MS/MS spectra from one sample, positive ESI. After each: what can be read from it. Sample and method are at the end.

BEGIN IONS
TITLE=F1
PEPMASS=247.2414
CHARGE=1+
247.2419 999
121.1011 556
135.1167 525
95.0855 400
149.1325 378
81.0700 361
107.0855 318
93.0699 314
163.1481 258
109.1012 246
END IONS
The ion is C18H31+. (p = 1.00). Elutes at 325 s.
Peak assignments: 81.0700 C6H9+ | 93.0699 C7H9+ | 95.0855 C7H11+ | 107.0855 C8H11+ | 109.1012 C8H13+ | 135.1167 C10H15+ | 149.1325 C11H17+ loss of C7H14 | 163.1481 C12H19+ loss of C6H12 | 247.2419 C18H31+ (precursor)

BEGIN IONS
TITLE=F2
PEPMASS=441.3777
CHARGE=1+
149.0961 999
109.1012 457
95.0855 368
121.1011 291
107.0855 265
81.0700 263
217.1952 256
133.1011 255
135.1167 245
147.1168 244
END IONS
Formula C24H48N4O3 ([M+H]+), rings plus double bonds: 3. No structure assigned. Elutes at 311 s.
Peak assignments: 81.0700 C6H9+ | 95.0855 C7H11+ | 107.0855 C8H11+ | 109.1012 C8H13+ | 133.1011 C10H13+ | 135.1167 C10H15+ | 147.1168 C11H15+ | 149.0961 C10H13O+ | 217.1952 C16H25+

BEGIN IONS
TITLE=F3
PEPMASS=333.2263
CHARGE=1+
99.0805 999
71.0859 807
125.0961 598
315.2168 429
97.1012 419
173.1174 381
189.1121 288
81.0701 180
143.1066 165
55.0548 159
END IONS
Formula C17H32O6 ([M+H]+), rings plus double bonds: 2. No structure assigned. Elutes at 285 s.
Peak assignments: 55.0548 C4H7+ | 71.0859 C5H11+ | 81.0701 C6H9+ | 97.1012 C7H13+ | 99.0805 C6H11O+ | 143.1066 C8H15O2+ | 173.1174 C9H17O3+ | 189.1121 C9H17O4+ | 315.2168 C17H31O5+ loss of H2O

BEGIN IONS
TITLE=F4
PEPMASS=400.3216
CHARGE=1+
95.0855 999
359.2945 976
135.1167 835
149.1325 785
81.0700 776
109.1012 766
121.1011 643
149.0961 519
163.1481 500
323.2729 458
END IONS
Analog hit: a known compound | CC(CCC(=O)O)C1CCC2C3CCC4CC(NCC(=O)O)CCC4(C)C3CCC12C | [M+H]+ | delta -34.0055 | -H2O2. Ion C26H42NO2+, neutral C26H41NO2. Treat the relationship as a lead only. Elutes at 322 s.
Peak assignments: 81.0700 C6H9+ | 95.0855 C7H11+ | 109.1012 C8H13+ | 135.1167 C10H15+ | 149.1325 C11H17+ | 163.1481 C12H19+ | 323.2729 C24H35+ loss of C2H7NO2 | 359.2945 C24H39O2+ loss of C2H3N

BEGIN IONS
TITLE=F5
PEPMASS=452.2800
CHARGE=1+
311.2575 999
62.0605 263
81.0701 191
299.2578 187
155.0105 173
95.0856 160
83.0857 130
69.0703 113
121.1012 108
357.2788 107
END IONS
Tentative: LPE 16:1 (C21H42NO7P, [M+H]+). Class: lysophosphatidylethanolamine. Elutes at 296 s.
Peak assignments: 81.0701 C6H9+ | 83.0857 C6H11+ | 95.0856 C7H11+ | 155.0105 C3H8O5P+ | 311.2575 C19H35O3+

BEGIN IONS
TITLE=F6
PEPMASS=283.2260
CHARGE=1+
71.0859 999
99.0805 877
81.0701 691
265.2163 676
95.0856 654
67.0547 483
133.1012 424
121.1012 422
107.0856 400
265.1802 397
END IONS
Level 3: related to FA 18:2;O, with -CH2 (-14.0157 Da). Ion C17H31O3+, neutral C17H30O3. Most simply one CH2 fewer (demethylated form or lower homolog), position undetermined. The formula is firmer than the structure. Elutes at 280 s.
Peak assignments: 67.0547 C5H7+ | 71.0859 C5H11+ | 81.0701 C6H9+ | 95.0856 C7H11+ | 99.0805 C6H11O+ | 107.0856 C8H11+ | 133.1012 C10H13+ | 265.2163 C17H29O2+ loss of H2O

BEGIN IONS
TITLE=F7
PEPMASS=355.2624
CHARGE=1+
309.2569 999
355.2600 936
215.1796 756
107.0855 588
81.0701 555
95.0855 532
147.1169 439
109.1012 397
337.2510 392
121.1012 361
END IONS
No annotation. Elutes at 330 s.

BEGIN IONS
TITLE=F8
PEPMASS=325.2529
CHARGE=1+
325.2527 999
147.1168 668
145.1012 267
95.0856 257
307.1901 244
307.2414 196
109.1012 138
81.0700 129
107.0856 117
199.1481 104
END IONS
The ion is C23H33O+. (p = 0.99). Elutes at 289 s.
Peak assignments: 81.0700 C6H9+ | 95.0856 C7H11+ | 107.0856 C8H11+ | 109.1012 C8H13+ | 145.1012 C11H13+ | 147.1168 C11H15+ | 199.1481 C15H19+ | 307.2414 C23H31+ loss of H2O | 325.2527 C23H33O+ (precursor)

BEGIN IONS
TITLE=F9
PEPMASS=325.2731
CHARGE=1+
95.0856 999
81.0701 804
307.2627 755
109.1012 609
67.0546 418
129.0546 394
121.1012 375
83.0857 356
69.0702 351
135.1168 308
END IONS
Level 3: related to FA 18:1, with +C2H2O (+42.0106 Da). That gives C20H36O3 ([M+H]+). The link is tentative. Elutes at 309 s.
Peak assignments: 67.0546 C5H7+ | 69.0702 C5H9+ | 81.0701 C6H9+ | 83.0857 C6H11+ | 95.0856 C7H11+ | 109.1012 C8H13+ | 135.1168 C10H15+ | 307.2627 C20H35O2+ loss of H2O

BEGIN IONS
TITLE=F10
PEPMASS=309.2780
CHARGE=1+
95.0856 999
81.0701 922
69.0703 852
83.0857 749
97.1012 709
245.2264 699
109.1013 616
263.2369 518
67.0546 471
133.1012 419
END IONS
The ion is C20H37O2+. Class: Fatty Acyls. (p = 1.00). Elutes at 339 s.
Peak assignments: 67.0546 C5H7+ | 69.0703 C5H9+ | 81.0701 C6H9+ | 83.0857 C6H11+ | 95.0856 C7H11+ | 97.1012 C7H13+ | 109.1013 C8H13+ | 133.1012 C10H13+ | 245.2264 C18H29+ loss of C2H8O2 | 263.2369 C18H31O+ loss of C2H6O

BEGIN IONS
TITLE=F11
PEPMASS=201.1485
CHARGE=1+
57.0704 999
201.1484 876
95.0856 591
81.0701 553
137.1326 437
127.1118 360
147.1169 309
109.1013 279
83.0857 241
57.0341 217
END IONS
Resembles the [M+H-H2O]+ spectrum of MG 12:0 (m/z 257.2111); the precursor differs by -C4H8. Ion formula C11H21O3+. The scaffold is a hypothesis. Elutes at 303 s.
Peak assignments: 57.0341 C3H5O+ | 57.0704 C4H9+ | 81.0701 C6H9+ | 83.0857 C6H11+ | 95.0856 C7H11+ | 109.1013 C8H13+ loss of C3H8O3 | 127.1118 C8H15O+ loss of C3H6O2 | 147.1169 C11H15+ loss of 3 H2O | 201.1484 C11H21O3+ (precursor)

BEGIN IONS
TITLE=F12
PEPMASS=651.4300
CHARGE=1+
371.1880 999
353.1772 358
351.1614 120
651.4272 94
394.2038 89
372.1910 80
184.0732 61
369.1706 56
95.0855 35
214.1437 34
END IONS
No annotation. Elutes at 328 s.

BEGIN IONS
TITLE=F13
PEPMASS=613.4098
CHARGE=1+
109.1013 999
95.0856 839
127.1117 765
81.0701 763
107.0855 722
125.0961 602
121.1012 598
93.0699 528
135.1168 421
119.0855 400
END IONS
Tentative composition C37H57O7+. Another ion of the same compound would help confirm this. (p = 0.63). Elutes at 320 s.
Peak assignments: 81.0701 C6H9+ | 93.0699 C7H9+ | 95.0856 C7H11+ | 107.0855 C8H11+ | 109.1013 C8H13+ | 119.0855 C9H11+ | 127.1117 C8H15O+ | 135.1168 C10H15+

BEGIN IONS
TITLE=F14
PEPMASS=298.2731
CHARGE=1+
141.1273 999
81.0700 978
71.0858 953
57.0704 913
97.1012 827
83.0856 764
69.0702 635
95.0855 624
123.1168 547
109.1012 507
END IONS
The ion is C18H36NO2+. Class: Fatty Acyls. (p = 1.00). Elutes at 318 s.
Peak assignments: 57.0704 C4H9+ | 69.0702 C5H9+ | 71.0858 C5H11+ | 81.0700 C6H9+ | 83.0856 C6H11+ | 95.0855 C7H11+ | 97.1012 C7H13+ | 109.1012 C8H13+ | 123.1168 C9H15+ | 141.1273 C9H17O+

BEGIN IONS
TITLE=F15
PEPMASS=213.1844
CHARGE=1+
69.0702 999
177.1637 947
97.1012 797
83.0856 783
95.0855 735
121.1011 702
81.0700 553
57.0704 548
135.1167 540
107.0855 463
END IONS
The ion is C13H25O2+. (p = 1.00). Elutes at 326 s.
Chance of each structure: 13-Hydroxytridecanoic acid, O=C(O)CCCCCCCCCCCCO as [M+H-H2O]+ (0.04) | delta-Tridecalactone, CCCCCCCCC1CCCC(=O)O1 as [M+H]+ (0.04) | 8-hydroxytridecanoic acid, CCCCCC(O)CCCCCCC(=O)O as [M+H-H2O]+ (0.03) | something else (0.89)
Peak assignments: 57.0704 C4H9+ | 69.0702 C5H9+ | 81.0700 C6H9+ | 83.0856 C6H11+ | 95.0855 C7H11+ | 97.1012 C7H13+ | 107.0855 C8H11+ | 135.1167 C10H15+ loss of C3H10O2 | 177.1637 C13H21+ loss of 2 H2O

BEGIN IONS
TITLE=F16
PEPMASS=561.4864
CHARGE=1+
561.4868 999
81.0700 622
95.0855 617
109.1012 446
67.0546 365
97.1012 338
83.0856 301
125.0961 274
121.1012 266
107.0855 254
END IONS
The ion is C36H65O4+. (p = 1.00). Elutes at 320 s.
Peak assignments: 67.0546 C5H7+ | 81.0700 C6H9+ | 83.0856 C6H11+ | 95.0855 C7H11+ | 97.1012 C7H13+ | 107.0855 C8H11+ | 109.1012 C8H13+ | 561.4868 C36H65O4+ (precursor)

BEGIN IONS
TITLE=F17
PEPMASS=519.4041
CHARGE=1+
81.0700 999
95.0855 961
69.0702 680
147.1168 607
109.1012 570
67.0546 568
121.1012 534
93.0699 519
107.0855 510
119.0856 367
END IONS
Tentative composition C32H55O5+. (p = 0.74). Elutes at 332 s.
Peak assignments: 67.0546 C5H7+ | 69.0702 C5H9+ | 81.0700 C6H9+ | 93.0699 C7H9+ | 95.0855 C7H11+ | 107.0855 C8H11+ | 109.1012 C8H13+ | 119.0856 C9H11+ | 147.1168 C11H15+

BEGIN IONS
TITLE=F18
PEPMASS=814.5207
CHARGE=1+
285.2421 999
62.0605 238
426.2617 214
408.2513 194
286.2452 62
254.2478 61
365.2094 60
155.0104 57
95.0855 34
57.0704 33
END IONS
No annotation. Elutes at 289 s.

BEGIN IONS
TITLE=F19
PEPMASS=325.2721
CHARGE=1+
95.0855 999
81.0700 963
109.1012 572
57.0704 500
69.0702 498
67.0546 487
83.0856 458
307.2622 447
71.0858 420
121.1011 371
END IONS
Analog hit: FA 16:1 | [M+H]+ | delta +70.0419 | +C4H6O. So [M+H]+ of C20H36O3. Treat the relationship as a lead only. Elutes at 333 s.
Peak assignments: 57.0704 C4H9+ | 67.0546 C5H7+ | 69.0702 C5H9+ | 71.0858 C5H11+ | 81.0700 C6H9+ | 83.0856 C6H11+ | 95.0855 C7H11+ | 109.1012 C8H13+ | 307.2622 C20H35O2+ loss of H2O

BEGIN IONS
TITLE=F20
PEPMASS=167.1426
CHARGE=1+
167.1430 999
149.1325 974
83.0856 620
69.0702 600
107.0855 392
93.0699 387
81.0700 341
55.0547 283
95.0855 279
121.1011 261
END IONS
Level 3: related to the [M+H-2H2O]+ ion of 12-Hydroxy lauric acid, O=C(O)CCCCCCCCCCCO, with -CH2 (-14.0157 Da). Ion formula C11H19O+. Elutes at 324 s.
Peak assignments: 55.0547 C4H7+ | 69.0702 C5H9+ loss of C6H10O | 81.0700 C6H9+ loss of C5H10O | 83.0856 C6H11+ loss of C5H8O | 93.0699 C7H9+ loss of C4H10O | 95.0855 C7H11+ loss of C4H8O | 107.0855 C8H11+ loss of C3H8O | 149.1325 C11H17+ loss of H2O | 167.1430 C11H19O+ (precursor)

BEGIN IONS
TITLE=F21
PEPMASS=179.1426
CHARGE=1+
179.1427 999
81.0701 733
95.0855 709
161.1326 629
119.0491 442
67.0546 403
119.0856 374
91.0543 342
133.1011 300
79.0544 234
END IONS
The ion is C12H19O+. (p = 1.00). Elutes at 316 s.
Peak assignments: 67.0546 C5H7+ | 79.0544 C6H7+ | 81.0701 C6H9+ loss of C6H10O | 91.0543 C7H7+ loss of C5H12O | 95.0855 C7H11+ loss of C5H8O | 119.0856 C9H11+ loss of C3H8O | 133.1011 C10H13+ loss of C2H6O | 161.1326 C12H17+ loss of H2O | 179.1427 C12H19O+ (precursor)

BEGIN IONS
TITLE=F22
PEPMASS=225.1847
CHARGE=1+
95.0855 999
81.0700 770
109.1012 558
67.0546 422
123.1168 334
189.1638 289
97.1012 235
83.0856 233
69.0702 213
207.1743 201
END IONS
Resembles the [M+H-H2O]+ spectrum of 12-Hydroxy lauric acid (O=C(O)CCCCCCCCCCCO, m/z 199.1693); the precursor differs by +C2H2. That gives C14H25O2+. Suggests C2H2 more (two carbons and a double bond). The scaffold is a hypothesis. Elutes at 305 s.
Peak assignments: 67.0546 C5H7+ | 69.0702 C5H9+ | 81.0700 C6H9+ | 83.0856 C6H11+ | 95.0855 C7H11+ | 97.1012 C7H13+ | 109.1012 C8H13+ | 123.1168 C9H15+ | 189.1638 C14H21+ loss of 2 H2O | 207.1743 C14H23O+ loss of H2O

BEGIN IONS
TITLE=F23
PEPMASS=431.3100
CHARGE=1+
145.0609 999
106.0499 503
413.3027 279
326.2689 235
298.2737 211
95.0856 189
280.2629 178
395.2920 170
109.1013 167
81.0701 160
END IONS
Likely formula C22H42N2O6 ([M+H]+, ion C22H43N2O6+). Class: Carboxylic acids and derivatives. (p = 0.95). Elutes at 310 s.
Chance of each structure for C22H42N2O6 [M+H]+: N-3-hydroxy-13-methyl-hexadecanoyl glycyl-serine, CC(C)CCCCCCCCCCCC(O)CC(=O)NCC(=O)NC(CO)C(=O)O (0.30) | CCCCCCCCCCCCCCC(O)CC(=O)NCC(=O)NC(CO)C(=O)O (in silico) (0.03) | CCCC(C)CCCCCCCCCC(O)CC(=O)NCC(=O)NC(CO)C(=O)O (0.03) | something else (0.64)
Peak assignments: 81.0701 C6H9+ | 95.0856 C7H11+ | 106.0499 C3H8NO3+ | 109.1013 C8H13+ | 145.0609 C5H9N2O3+ | 280.2629 C18H34NO+ | 298.2737 C18H36NO2+ | 326.2689 C19H36NO3+ | 395.2920 C22H39N2O4+ loss of 2 H2O | 413.3027 C22H41N2O5+ loss of H2O

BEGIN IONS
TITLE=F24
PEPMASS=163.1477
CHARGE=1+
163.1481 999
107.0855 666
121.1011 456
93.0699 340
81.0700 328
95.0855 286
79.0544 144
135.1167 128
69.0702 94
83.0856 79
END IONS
The ion is C12H19+. May be an in-source fragment. (p = 1.00). Elutes at 325 s.
Peak assignments: 69.0702 C5H9+ loss of C7H10 | 79.0544 C6H7+ loss of C6H12 | 81.0700 C6H9+ loss of C6H10 | 83.0856 C6H11+ loss of C6H8 | 93.0699 C7H9+ loss of C5H10 | 95.0855 C7H11+ loss of C5H8 | 107.0855 C8H11+ loss of C4H8 | 135.1167 C10H15+ loss of C2H4 | 163.1481 C12H19+ (precursor)

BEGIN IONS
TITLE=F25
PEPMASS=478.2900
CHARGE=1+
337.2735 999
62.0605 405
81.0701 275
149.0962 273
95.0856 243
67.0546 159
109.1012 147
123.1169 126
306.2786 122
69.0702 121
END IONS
Level 3: LPE 18:2 | C23H44NO7P | [M+H]+. Elutes at 302 s.
Peak assignments: 62.0605 C2H8NO+ | 67.0546 C5H7+ | 69.0702 C5H9+ | 81.0701 C6H9+ | 95.0856 C7H11+ | 109.1012 C8H13+ | 123.1169 C9H15+ | 149.0962 C10H13O+ | 306.2786 C20H36NO+ | 337.2735 C21H37O3+

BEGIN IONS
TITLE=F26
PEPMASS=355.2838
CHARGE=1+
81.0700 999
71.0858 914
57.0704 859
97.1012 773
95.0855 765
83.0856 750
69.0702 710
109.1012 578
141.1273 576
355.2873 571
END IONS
Level 3: related to MG 18:1, with -H2 (-2.0157 Da). So [M+H]+ of C21H38O4. Probably two fewer hydrogens (one more ring or double bond); the site is not known. The formula is firmer than the structure. Elutes at 319 s.
Peak assignments: 57.0704 C4H9+ | 69.0702 C5H9+ | 71.0858 C5H11+ | 81.0700 C6H9+ | 83.0856 C6H11+ | 95.0855 C7H11+ | 97.1012 C7H13+ | 109.1012 C8H13+ | 355.2873 C21H39O4+ (precursor)

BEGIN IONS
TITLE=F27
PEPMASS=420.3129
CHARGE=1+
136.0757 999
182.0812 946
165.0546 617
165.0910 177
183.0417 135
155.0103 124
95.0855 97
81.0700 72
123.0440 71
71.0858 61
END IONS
Putatively Tyr-C16:0 (C25H41NO4, [M+H]+): CCCCCCCCCCCCCCCC(=O)NC(Cc1ccc(O)cc1)C(=O)O Branching and double-bond position are not determined by this spectrum. (Organic acids and derivatives > Carboxylic acids and derivatives). Elutes at 331 s.
Peak assignments: 71.0858 C5H11+ | 81.0700 C6H9+ | 95.0855 C7H11+ | 123.0440 C7H7O2+ | 136.0757 C8H10NO+ | 165.0546 C9H9O3+ | 165.0910 C10H13O2+ | 182.0812 C9H12NO3+

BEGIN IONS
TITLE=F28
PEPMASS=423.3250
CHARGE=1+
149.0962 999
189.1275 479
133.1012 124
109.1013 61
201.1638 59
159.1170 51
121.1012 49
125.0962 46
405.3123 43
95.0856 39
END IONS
The ion is C29H43O2+. Class: Prenol lipids. (p = 0.99). Elutes at 289 s.
Peak assignments: 109.1013 C8H13+ | 133.1012 C10H13+ | 149.0962 C10H13O+ | 159.1170 C12H15+ | 189.1275 C13H17O+ | 201.1638 C15H21+ | 405.3123 C29H41O+ loss of H2O

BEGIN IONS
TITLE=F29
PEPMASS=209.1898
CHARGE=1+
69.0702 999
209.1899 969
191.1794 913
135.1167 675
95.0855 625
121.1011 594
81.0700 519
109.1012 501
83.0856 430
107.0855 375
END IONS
The ion is C14H25O+. Class: Fatty Acyls. (p = 1.00). Elutes at 326 s.
Peak assignments: 69.0702 C5H9+ | 81.0700 C6H9+ | 83.0856 C6H11+ | 95.0855 C7H11+ | 107.0855 C8H11+ | 109.1012 C8H13+ | 135.1167 C10H15+ loss of C4H10O | 191.1794 C14H23+ loss of H2O | 209.1899 C14H25O+ (precursor)

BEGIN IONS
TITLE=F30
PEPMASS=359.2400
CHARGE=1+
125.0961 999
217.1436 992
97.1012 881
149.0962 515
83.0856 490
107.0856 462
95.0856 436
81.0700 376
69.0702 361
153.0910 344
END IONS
Likely formula C19H34O6 ([M+H]+, ion C19H35O6+). Class: Fatty Acyls. (p = 0.91). Elutes at 309 s.
Chance of each structure for C19H34O6 [M+H]+: CCOC(=O)CCCCCCCC(=O)OCCCCCCCC(=O)O (in silico) (0.15) | CCOC(=O)CCCCCCCOC(=O)CCCCCCCC(=O)O (in silico) (0.04) | something else (0.81)
Peak assignments: 69.0702 C5H9+ | 81.0700 C6H9+ | 83.0856 C6H11+ | 95.0856 C7H11+ | 97.1012 C7H13+ | 107.0856 C8H11+ | 149.0962 C10H13O+ | 153.0910 C9H13O2+ | 217.1436 C11H21O4+

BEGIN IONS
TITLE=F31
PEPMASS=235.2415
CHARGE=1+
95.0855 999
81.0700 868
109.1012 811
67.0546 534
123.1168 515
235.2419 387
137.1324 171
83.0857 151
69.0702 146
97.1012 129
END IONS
The ion is C17H31+. (p = 1.00). Elutes at 330 s.
Chance of each structure: heptadeca-8,10-dien-7-ol, CCCCCCC=CC=CC(O)CCCCCC as [M+H-H2O]+ (0.13) | heptadeca-9,11-dien-8-ol, CCCCCC=CC=CC(O)CCCCCCC as [M+H-H2O]+ (0.13) | heptadeca-7,9-dien-6-ol, CCCCCCCC=CC=CC(O)CCCCC as [M+H-H2O]+ (0.13) | 3Z,6Z,9Z-Heptadecatriene, CCC=CCC=CCC=CCCCCCCC as [M+H]+ (0.08) | something else (0.53)
Peak assignments: 67.0546 C5H7+ | 69.0702 C5H9+ | 81.0700 C6H9+ | 83.0857 C6H11+ | 95.0855 C7H11+ | 97.1012 C7H13+ | 109.1012 C8H13+ | 123.1168 C9H15+ | 137.1324 C10H17+ loss of C7H14 | 235.2419 C17H31+ (precursor)

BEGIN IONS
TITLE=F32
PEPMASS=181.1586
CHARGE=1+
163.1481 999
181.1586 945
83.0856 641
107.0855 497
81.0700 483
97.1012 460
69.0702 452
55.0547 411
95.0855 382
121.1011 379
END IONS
The ion is C12H21O+. (p = 1.00). Elutes at 326 s.
Peak assignments: 55.0547 C4H7+ | 69.0702 C5H9+ | 81.0700 C6H9+ | 83.0856 C6H11+ loss of C6H10O | 95.0855 C7H11+ loss of C5H10O | 97.1012 C7H13+ loss of C5H8O | 107.0855 C8H11+ loss of C4H10O | 163.1481 C12H19+ loss of H2O | 181.1586 C12H21O+ (precursor)

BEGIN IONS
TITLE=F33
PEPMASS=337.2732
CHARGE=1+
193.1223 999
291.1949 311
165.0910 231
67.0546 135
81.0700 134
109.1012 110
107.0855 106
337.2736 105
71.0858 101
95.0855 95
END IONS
The ion is C21H37O3+. (p = 0.97). Elutes at 333 s.
Peak assignments: 67.0546 C5H7+ | 71.0858 C5H11+ | 81.0700 C6H9+ | 95.0855 C7H11+ | 107.0855 C8H11+ | 109.1012 C8H13+ | 165.0910 C10H13O2+ | 193.1223 C12H17O2+ | 337.2736 C21H37O3+ (precursor)

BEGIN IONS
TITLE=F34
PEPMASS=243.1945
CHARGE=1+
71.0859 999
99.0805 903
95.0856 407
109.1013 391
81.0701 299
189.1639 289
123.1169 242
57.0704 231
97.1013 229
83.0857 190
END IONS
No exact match. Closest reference: FA 18:1;O2 ([M+H-H2O]+ 297.2424), shifted by -54.0470 (-C4H6). Ion formula C14H27O3+. The formula is firmer than the structure. Elutes at 296 s.
Peak assignments: 57.0704 C4H9+ | 71.0859 C5H11+ | 81.0701 C6H9+ | 83.0857 C6H11+ | 95.0856 C7H11+ | 97.1013 C7H13+ | 99.0805 C6H11O+ | 109.1013 C8H13+ | 123.1169 C9H15+ | 189.1639 C14H21+ loss of 3 H2O

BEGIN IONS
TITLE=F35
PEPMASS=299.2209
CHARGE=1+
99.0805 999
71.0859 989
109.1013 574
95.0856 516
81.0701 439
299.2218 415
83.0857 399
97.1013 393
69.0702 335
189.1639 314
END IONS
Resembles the [M+H-H2O]+ spectrum of MG 12:0 (m/z 257.2111); the precursor differs by +C2H2O. That gives C17H31O4+. The formula is firmer than the structure. Elutes at 276 s.
Peak assignments: 69.0702 C5H9+ | 71.0859 C5H11+ | 81.0701 C6H9+ | 83.0857 C6H11+ | 95.0856 C7H11+ | 97.1013 C7H13+ | 99.0805 C6H11O+ | 109.1013 C8H13+ | 299.2218 C17H31O4+ (precursor)

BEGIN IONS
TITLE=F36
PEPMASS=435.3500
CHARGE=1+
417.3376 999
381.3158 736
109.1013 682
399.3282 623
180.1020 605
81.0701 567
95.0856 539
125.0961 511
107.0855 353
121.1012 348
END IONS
The ion is C27H47O4+. Class: Steroids and steroid derivatives. (p = 1.00). Elutes at 279 s.
Peak assignments: 81.0701 C6H9+ | 95.0856 C7H11+ | 107.0855 C8H11+ | 109.1013 C8H13+ | 381.3158 C27H41O+ loss of 3 H2O | 399.3282 C27H43O2+ loss of 2 H2O | 417.3376 C27H45O3+ loss of H2O

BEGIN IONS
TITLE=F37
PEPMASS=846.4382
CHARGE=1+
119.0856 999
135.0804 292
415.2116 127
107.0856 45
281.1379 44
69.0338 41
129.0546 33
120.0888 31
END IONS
Not annotated. Elutes at 291 s.

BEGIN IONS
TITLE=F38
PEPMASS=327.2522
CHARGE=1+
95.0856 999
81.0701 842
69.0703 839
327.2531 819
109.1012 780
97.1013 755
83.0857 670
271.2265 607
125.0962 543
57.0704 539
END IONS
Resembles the [M+H]+ spectrum of MG 18:1 (m/z 357.2999); the precursor differs by -C2H6. That gives C19H34O4 ([M+H]+). The scaffold is a hypothesis. Elutes at 300 s.
Peak assignments: 57.0704 C4H9+ | 69.0703 C5H9+ | 81.0701 C6H9+ | 83.0857 C6H11+ | 95.0856 C7H11+ | 97.1013 C7H13+ | 109.1012 C8H13+ | 327.2531 C19H35O4+ (precursor)

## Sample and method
Source: Homo sapiens
Acquired on: Q Exactive
Sample metadata: method: C18 positive ESI, Q Exactive; clinical group: healthy; material: feces; extract: ethanol-water (9:1)
Data set: Amerindians UrbanizationGradient
